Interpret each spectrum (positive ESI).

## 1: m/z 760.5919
productMz 125.0001; int 4; annotation C2H6O4P+,
productMz 184.0745; int 100,
productMz 185.0757; int 8,
productMz 186.0766; int 2,
productMz 205.0114; int 3,
productMz 214.9253; int 3,
productMz 240.1248; int 2,
productMz 258.1097; int 2,
productMz 285.1360; int 2,
productMz 325.1160; int 3,
productMz 366.0562; int 2,
productMz 390.7174; int 3,
productMz 473.2647; int 3,
productMz 496.3529; int 2,
productMz 504.3302; int 2,
productMz 684.2870; int 2,
productMz 689.8456; int 2,
productMz 746.1011; int 2,
productMz 753.1987; int 2,
productMz 758.5584; int 4,
productMz 758.6074; int 4,
productMz 760.5860; int 33; annotation C42H83NO8P+ precursor
What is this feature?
phosphatidylcholine; PC 34:1; C42H82NO8P; [M+H]+. RT 6.6 min.

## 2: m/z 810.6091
productMz 125.0028; int 3,
productMz 184.0737; int 100; annotation C5H15NO4P+,
productMz 184.1110; int 3,
productMz 186.0802; int 2,
productMz 274.0938; int 2,
productMz 291.1599; int 2,
productMz 448.1796; int 2,
productMz 473.2374; int 3,
productMz 507.6882; int 2,
productMz 586.2830; int 2,
productMz 625.5825; int 2,
productMz 627.5298; int 3,
productMz 638.3768; int 2,
productMz 670.7277; int 3,
productMz 745.5847; int 2,
productMz 774.0233; int 2,
productMz 783.6321; int 2,
productMz 802.2629; int 2,
productMz 807.5744; int 2,
productMz 808.5852; int 11,
productMz 809.0286; int 2,
productMz 810.5994; int 25; annotation C46H85NO8P+ precursor
Which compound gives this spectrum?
PC 38:4, C46H84NO8P, [M+H]+; phosphatidylcholine by its class-specific fragments. Only the total of carbons and double bonds is known. RT 6.6 min.

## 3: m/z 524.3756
productMz 104.1058; int 3,
productMz 124.0381; int 4,
productMz 184.0735; int 100; annotation C5H15NO4P+,
productMz 185.0771; int 9,
productMz 195.0613; int 5,
productMz 204.0715; int 4,
productMz 229.0390; int 4,
productMz 241.1355; int 3,
productMz 286.2968; int 4,
productMz 300.1578; int 4; annotation C11H27NO6P+,
productMz 338.7887; int 3,
productMz 363.2687; int 3,
productMz 425.3266; int 3,
productMz 441.7971; int 3,
productMz 444.1292; int 4,
productMz 460.2542; int 4,
productMz 476.7756; int 4,
productMz 498.4950; int 3,
productMz 499.9211; int 3,
productMz 506.3747; int 5,
productMz 522.3530; int 15,
productMz 524.3693; int 82; annotation C26H55NO7P+ precursor
What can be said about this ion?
The ion is C26H55NO7P+. Confidence 0.99. RT 6.6 min.

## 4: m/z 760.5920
productMz 84.0433; int 2,
productMz 166.1207; int 2,
productMz 184.0351; int 2,
productMz 184.0739; int 100; annotation C5H15NO4P+,
productMz 185.0754; int 3,
productMz 245.8817; int 2,
productMz 295.1008; int 2,
productMz 304.2133; int 3,
productMz 336.0467; int 2,
productMz 399.2934; int 2,
productMz 431.6935; int 2,
productMz 530.7706; int 2,
productMz 575.5068; int 2,
productMz 659.9794; int 2,
productMz 680.7488; int 3,
productMz 709.4941; int 2,
productMz 713.2946; int 2,
productMz 717.8334; int 2,
productMz 721.6144; int 2,
productMz 756.5209; int 2,
productMz 758.5681; int 7,
productMz 760.5829; int 47; annotation C42H83NO8P+ precursor
Annotation?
PC 34:1, C42H82NO8P, [M+H]+; phosphatidylcholine by its class-specific fragments. Sum composition; the individual chains are not resolved. RT 6.7 min.

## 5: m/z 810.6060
productMz 97.0625; int 2,
productMz 125.0052; int 2,
productMz 167.0671; int 2,
productMz 184.0726; int 100; annotation C5H15NO4P+,
productMz 185.0707; int 3,
productMz 202.9907; int 2,
productMz 256.1629; int 2,
productMz 260.8569; int 2,
productMz 309.1897; int 1,
productMz 350.3052; int 2,
productMz 412.8184; int 1,
productMz 593.1497; int 2,
productMz 633.0054; int 2,
productMz 724.8221; int 1,
productMz 743.9517; int 3,
productMz 766.8743; int 2,
productMz 770.8532; int 2,
productMz 806.9921; int 1,
productMz 807.0424; int 2,
productMz 807.6024; int 2,
productMz 808.5823; int 17,
productMz 810.5978; int 26; annotation C46H85NO8P+ precursor
Identity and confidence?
[M+H]+ of PC 38:4, C46H84NO8P (rule-based lipid annotation). Only the total of carbons and double bonds is known. RT 6.7 min.

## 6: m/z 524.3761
productMz 104.1086; int 12; annotation C5H14NO+,
productMz 105.1107; int 1,
productMz 125.0029; int 1,
productMz 184.0735; int 36; annotation C5H15NO4P+,
productMz 185.0759; int 3,
productMz 258.1104; int 2; annotation C8H21NO6P+,
productMz 341.3044; int 1,
productMz 342.3124; int 1,
productMz 447.2800; int 1,
productMz 506.3621; int 4; annotation C26H53NO6P+ loss of H2O,
productMz 507.3620; int 2,
productMz 524.3712; int 100; annotation C26H55NO7P+ precursor
Identity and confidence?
LPC 18:0, C26H54NO7P, [M+H]+; lysophosphatidylcholine by its class-specific fragments. RT 6.8 min.

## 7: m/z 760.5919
productMz 184.0001; int 4; annotation C3H7NO6P+,
productMz 184.0743; int 100; annotation C5H15NO4P+,
productMz 185.0807; int 11; annotation C9H13O4+,
productMz 186.0808; int 2,
productMz 311.7949; int 1,
productMz 356.2701; int 2,
productMz 379.2141; int 1,
productMz 387.7224; int 1,
productMz 476.9385; int 3,
productMz 513.2502; int 1,
productMz 516.0071; int 1,
productMz 538.0128; int 1,
productMz 538.4199; int 2,
productMz 631.5641; int 1,
productMz 701.7961; int 2,
productMz 702.5266; int 3,
productMz 713.5036; int 1,
productMz 725.5543; int 1,
productMz 737.1902; int 2,
productMz 758.5640; int 5,
productMz 758.6190; int 1,
productMz 760.5869; int 46; annotation C42H83NO8P+ precursor
What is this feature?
PC 34:1, C42H82NO8P, [M+H]+; phosphatidylcholine by its class-specific fragments. RT 6.8 min.

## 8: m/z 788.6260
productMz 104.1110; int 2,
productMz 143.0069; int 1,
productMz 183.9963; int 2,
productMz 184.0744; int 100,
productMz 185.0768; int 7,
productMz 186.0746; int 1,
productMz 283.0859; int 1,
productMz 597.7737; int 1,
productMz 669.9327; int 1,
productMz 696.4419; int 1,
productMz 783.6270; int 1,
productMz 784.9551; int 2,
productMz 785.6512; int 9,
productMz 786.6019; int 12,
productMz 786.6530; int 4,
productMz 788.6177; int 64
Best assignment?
[M+H]+ of PC 36:1, C44H86NO8P (rule-based lipid annotation). Only the total of carbons and double bonds is known. RT 6.8 min.

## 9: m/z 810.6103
productMz 184.0741; int 100; annotation C5H15NO4P+,
productMz 185.0789; int 7,
productMz 187.0925; int 2,
productMz 215.0607; int 3,
productMz 330.7375; int 2,
productMz 440.2112; int 2,
productMz 461.7589; int 1,
productMz 464.0196; int 2,
productMz 470.2038; int 1,
productMz 628.5179; int 2,
productMz 667.2625; int 2,
productMz 673.1406; int 2,
productMz 683.6382; int 2,
productMz 698.1647; int 1,
productMz 748.5937; int 2,
productMz 751.5301; int 2,
productMz 793.6560; int 1,
productMz 806.5553; int 1,
productMz 807.5637; int 4,
productMz 808.5786; int 8,
productMz 808.6411; int 3,
productMz 810.6007; int 23; annotation C46H85NO8P+ precursor
Which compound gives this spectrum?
Fragments are those of a phosphatidylcholine. Mass fits PC 38:4, C46H84NO8P, as [M+H]+. RT 7.0 min.

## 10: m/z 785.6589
productMz 98.9881; int 1,
productMz 125.0002; int 2,
productMz 183.8108; int 1,
productMz 184.0741; int 100; annotation C5H15NO4P+,
productMz 185.0776; int 11,
productMz 352.2757; int 1,
productMz 405.2533; int 1,
productMz 524.3642; int 3,
productMz 525.9846; int 2,
productMz 563.3544; int 1,
productMz 606.5479; int 1,
productMz 681.6021; int 2,
productMz 719.0046; int 1,
productMz 723.4899; int 2,
productMz 767.7575; int 1,
productMz 782.5590; int 5,
productMz 783.5674; int 2,
productMz 784.0691; int 2,
productMz 785.6623; int 5; annotation C45H90N2O6P+ precursor
Best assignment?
Level 3: SM 40:2;O2 | C45H89N2O6P | [M+H]+. RT 7.0 min.

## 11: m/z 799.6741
productMz 125.0023; int 11,
productMz 184.0740; int 100; annotation C5H15NO4P+,
productMz 218.0086; int 9,
productMz 223.9730; int 9,
productMz 283.9951; int 13,
productMz 312.8626; int 8,
productMz 315.1670; int 7,
productMz 365.8818; int 9,
productMz 402.2256; int 8,
productMz 417.1295; int 10,
productMz 477.8503; int 9,
productMz 528.4894; int 9,
productMz 573.6080; int 9; annotation C39H77N2+,
productMz 575.4086; int 11,
productMz 589.3320; int 8,
productMz 602.8838; int 15,
productMz 692.5408; int 10,
productMz 725.5077; int 7,
productMz 750.9437; int 8,
productMz 759.5406; int 8,
productMz 775.5844; int 8,
productMz 796.6122; int 23
Which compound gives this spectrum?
Fragments are those of a sphingomyelin. Mass fits SM 41:2;O2, C46H91N2O6P, as [M+H]+. Only the total of carbons and double bonds is known. RT 7.1 min.

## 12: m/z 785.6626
productMz 125.0032; int 2,
productMz 184.0733; int 100; annotation C5H15NO4P+,
productMz 184.1186; int 1,
productMz 185.0773; int 5,
productMz 524.3738; int 1,
productMz 782.5505; int 3,
productMz 783.5809; int 3
What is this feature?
Fragments are those of a sphingomyelin. Mass fits SM 40:2;O2, C45H89N2O6P, as [M+H]+. RT 7.2 min.

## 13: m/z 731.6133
productMz 125.0100; int 3,
productMz 184.0738; int 100; annotation C5H15NO4P+,
productMz 184.1523; int 3,
productMz 185.0797; int 9,
productMz 248.8379; int 3,
productMz 255.0570; int 2,
productMz 263.8830; int 2,
productMz 322.0092; int 2,
productMz 339.2931; int 3,
productMz 340.2943; int 3,
productMz 340.7927; int 2,
productMz 363.1922; int 2,
productMz 370.3630; int 2,
productMz 478.3404; int 2,
productMz 608.8062; int 3,
productMz 662.6021; int 2,
productMz 669.9233; int 2,
productMz 673.0454; int 3,
productMz 696.4182; int 2,
productMz 728.8207; int 3,
productMz 729.3636; int 3,
productMz 729.5856; int 26
Which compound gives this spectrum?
Fragments are those of a sphingomyelin. Mass fits SM 36:1;O2, C41H83N2O6P, as [M+H]+. RT 7.2 min.

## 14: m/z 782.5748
productMz 98.9848; int 4,
productMz 102.0232; int 3,
productMz 124.9992; int 3,
productMz 183.9904; int 2,
productMz 184.0739; int 100; annotation C5H15NO4P+,
productMz 198.1399; int 2,
productMz 227.0337; int 3,
productMz 275.2529; int 3,
productMz 278.7888; int 3,
productMz 339.1759; int 2,
productMz 381.0415; int 2,
productMz 414.3777; int 2,
productMz 437.3423; int 2,
productMz 451.0117; int 2,
productMz 523.4330; int 3,
productMz 548.0208; int 2,
productMz 626.9579; int 3,
productMz 698.5217; int 2,
productMz 712.1529; int 2,
productMz 723.4941; int 4,
productMz 747.7122; int 2,
productMz 782.5667; int 19; annotation C44H81NO8P+ precursor
What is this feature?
[M+H]+ of PC 36:4, C44H80NO8P. Confidence 0.94. RT 7.2 min.

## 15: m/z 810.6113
productMz 184.0731; int 100; annotation C5H15NO4P+,
productMz 185.0809; int 3,
productMz 186.0735; int 1,
productMz 324.7394; int 1,
productMz 419.2349; int 1,
productMz 605.5602; int 1,
productMz 627.5209; int 1,
productMz 751.4954; int 1,
productMz 807.5640; int 1,
productMz 807.6121; int 2,
productMz 808.5726; int 9
What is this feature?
phosphatidylcholine; PC 38:4; C46H84NO8P; [M+H]+. RT 7.3 min.

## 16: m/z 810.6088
productMz 125.0010; int 2,
productMz 184.0732; int 100; annotation C5H15NO4P+,
productMz 185.0758; int 8,
productMz 186.0750; int 2,
productMz 265.2491; int 1,
productMz 272.9365; int 1,
productMz 605.5276; int 1,
productMz 661.4574; int 1,
productMz 767.4158; int 1,
productMz 806.5817; int 2,
productMz 807.5654; int 2,
productMz 808.5968; int 11,
productMz 810.5990; int 30; annotation C46H85NO8P+ precursor
What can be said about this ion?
Fragments are those of a phosphatidylcholine. Mass fits PC 38:4, C46H84NO8P, as [M+H]+. RT 7.5 min.

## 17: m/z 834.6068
productMz 86.0990; int 2,
productMz 143.0099; int 2,
productMz 161.1263; int 1,
productMz 184.0737; int 100; annotation C5H15NO4P+,
productMz 185.0755; int 3,
productMz 244.1442; int 2,
productMz 348.7446; int 1,
productMz 369.3449; int 1,
productMz 413.8417; int 2,
productMz 448.3549; int 2,
productMz 485.1431; int 1,
productMz 489.4160; int 1,
productMz 581.5982; int 1,
productMz 587.5483; int 2,
productMz 627.5328; int 1,
productMz 675.9767; int 1,
productMz 768.4885; int 2,
productMz 786.5891; int 2,
productMz 831.6464; int 1,
productMz 831.6938; int 2,
productMz 832.5777; int 4,
productMz 834.6097; int 27; annotation C48H85NO8P+ precursor
Best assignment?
phosphatidylcholine; PC 40:6; C48H84NO8P; [M+H]+. Only the total of carbons and double bonds is known. RT 7.6 min.

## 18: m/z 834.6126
productMz 98.9886; int 2,
productMz 131.0469; int 1,
productMz 166.0569; int 1,
productMz 184.0737; int 100; annotation C5H15NO4P+,
productMz 185.0761; int 5,
productMz 309.9745; int 2,
productMz 369.3469; int 1,
productMz 383.3209; int 2,
productMz 407.7094; int 1,
productMz 413.2513; int 1,
productMz 599.5005; int 2,
productMz 613.5125; int 2,
productMz 650.5657; int 2,
productMz 651.5146; int 1,
productMz 654.6163; int 1,
productMz 684.7187; int 1,
productMz 773.5105; int 2,
productMz 774.5723; int 2,
productMz 795.4998; int 2,
productMz 831.7059; int 2,
productMz 832.5792; int 4,
productMz 832.7095; int 1
Best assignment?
[M+H]+ of PC 40:6, C48H84NO8P. Confidence 0.94. RT 7.7 min.

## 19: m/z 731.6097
productMz 124.9980; int 2,
productMz 165.0596; int 2,
productMz 184.0721; int 100; annotation C5H15NO4P+,
productMz 186.0818; int 2,
productMz 213.0350; int 2,
productMz 255.1591; int 2,
productMz 274.0922; int 2,
productMz 291.8284; int 2,
productMz 368.1836; int 2,
productMz 485.3588; int 2,
productMz 507.3588; int 2,
productMz 583.4099; int 2,
productMz 584.8046; int 2,
productMz 587.5643; int 2,
productMz 633.0109; int 1,
productMz 646.9482; int 2,
productMz 666.0901; int 2,
productMz 676.3956; int 2,
productMz 707.2668; int 2,
productMz 728.5725; int 2,
productMz 729.5872; int 13,
productMz 731.5995; int 21
Which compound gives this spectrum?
Level 3: SM 36:1;O2 | C41H83N2O6P | [M+H]+. RT 7.7 min.

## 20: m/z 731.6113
productMz 97.0680; int 3,
productMz 166.0683; int 2,
productMz 184.0739; int 100; annotation C5H15NO4P+,
productMz 184.1699; int 3,
productMz 185.0764; int 11,
productMz 204.0809; int 2,
productMz 340.2985; int 3,
productMz 341.8528; int 2,
productMz 343.1463; int 2,
productMz 347.8042; int 2,
productMz 368.2921; int 2,
productMz 369.3647; int 2,
productMz 475.3761; int 2,
productMz 491.9360; int 2,
productMz 587.5186; int 1,
productMz 725.8829; int 2,
productMz 729.5097; int 2,
productMz 729.6041; int 24,
productMz 731.6127; int 14; annotation C41H84N2O6P+ precursor
Best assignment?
sphingomyelin; SM 36:1;O2; C41H83N2O6P; [M+H]+. RT 7.7 min.

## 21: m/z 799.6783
productMz 170.9965; int 4,
productMz 184.0746; int 100,
productMz 185.0781; int 18,
productMz 292.1011; int 3,
productMz 304.9055; int 4,
productMz 353.0651; int 4,
productMz 369.3535; int 9; annotation C27H45+,
productMz 463.6653; int 5,
productMz 599.5020; int 4,
productMz 614.5067; int 5,
productMz 626.4666; int 4,
productMz 703.2970; int 7,
productMz 726.4759; int 4,
productMz 766.6060; int 3,
productMz 778.9623; int 4,
productMz 780.5157; int 5,
productMz 796.4500; int 5,
productMz 796.6292; int 6,
productMz 797.5874; int 11,
productMz 797.6344; int 7,
productMz 797.6923; int 4,
productMz 799.6815; int 26; annotation C46H92N2O6P+ precursor
What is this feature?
Lipid: SM 41:2;O2 (C46H91N2O6P, [M+H]+). RT 7.7 min.

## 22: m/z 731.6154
productMz 125.0075; int 2,
productMz 184.0729; int 100; annotation C5H15NO4P+,
productMz 184.1184; int 3,
productMz 184.9170; int 1,
productMz 185.0755; int 11,
productMz 186.0815; int 2,
productMz 305.2426; int 2,
productMz 338.1786; int 1,
productMz 339.2892; int 2,
productMz 385.2484; int 2,
productMz 478.3145; int 2,
productMz 485.3560; int 2,
productMz 563.7386; int 2,
productMz 592.5396; int 1,
productMz 625.9669; int 1,
productMz 663.9824; int 1,
productMz 685.6384; int 2,
productMz 707.0045; int 1,
productMz 728.5113; int 1,
productMz 729.5898; int 14,
productMz 731.6114; int 8; annotation C41H84N2O6P+ precursor
Annotation?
Lipid: SM 36:1;O2 (C41H83N2O6P, [M+H]+). RT 7.8 min.

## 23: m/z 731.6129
productMz 170.1274; int 3,
productMz 184.0740; int 100; annotation C5H15NO4P+,
productMz 185.0807; int 5,
productMz 204.8056; int 2,
productMz 255.1406; int 1,
productMz 307.9660; int 2,
productMz 313.2785; int 2,
productMz 369.3477; int 2,
productMz 392.2953; int 1,
productMz 431.6892; int 2,
productMz 473.1528; int 2,
productMz 473.7861; int 2,
productMz 587.5538; int 3,
productMz 588.5582; int 2,
productMz 640.0214; int 3,
productMz 644.7081; int 2,
productMz 722.2222; int 2,
productMz 729.5849; int 9,
productMz 731.6123; int 15; annotation C41H84N2O6P+ precursor
Best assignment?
SM 36:1;O2, C41H83N2O6P, [M+H]+; sphingomyelin by its class-specific fragments. RT 7.8 min.

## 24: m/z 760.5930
productMz 111.0721; int 1,
productMz 125.0036; int 3,
productMz 184.0739; int 100; annotation C5H15NO4P+,
productMz 185.0762; int 8,
productMz 758.5656; int 5,
productMz 760.5875; int 35; annotation C42H83NO8P+ precursor
Annotation?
Fragments are those of a phosphatidylcholine. Mass fits PC 34:1, C42H82NO8P, as [M+H]+. RT 7.9 min.

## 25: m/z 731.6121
productMz 170.9958; int 2,
productMz 183.9896; int 3,
productMz 184.0732; int 100; annotation C5H15NO4P+,
productMz 184.9940; int 2,
productMz 185.0784; int 4,
productMz 186.0827; int 3,
productMz 213.0368; int 2,
productMz 237.2188; int 2,
productMz 241.0441; int 2,
productMz 267.1527; int 2,
productMz 295.1518; int 2,
productMz 362.7822; int 2,
productMz 369.3539; int 2,
productMz 449.1736; int 2,
productMz 461.2950; int 2,
productMz 473.3185; int 2,
productMz 504.0804; int 2,
productMz 504.3481; int 3,
productMz 506.3604; int 2,
productMz 587.5467; int 2,
productMz 712.2362; int 3,
productMz 729.5986; int 5
Best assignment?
sphingomyelin; SM 36:1;O2; C41H83N2O6P; [M+H]+. Sum composition; the individual chains are not resolved. RT 7.9 min.

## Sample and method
Species: Homo sapiens
Mass spectrometer: maXis
Preparation in this study: Extraction followed a lab SOP for saliva extraction; LC-MS/MS on a maXis instrument.
Study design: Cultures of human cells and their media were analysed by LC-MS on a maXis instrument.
Sample metadata: material: cell culture; method: maXis
Data set: Human cell cultures
Keywords: cell cultures, media
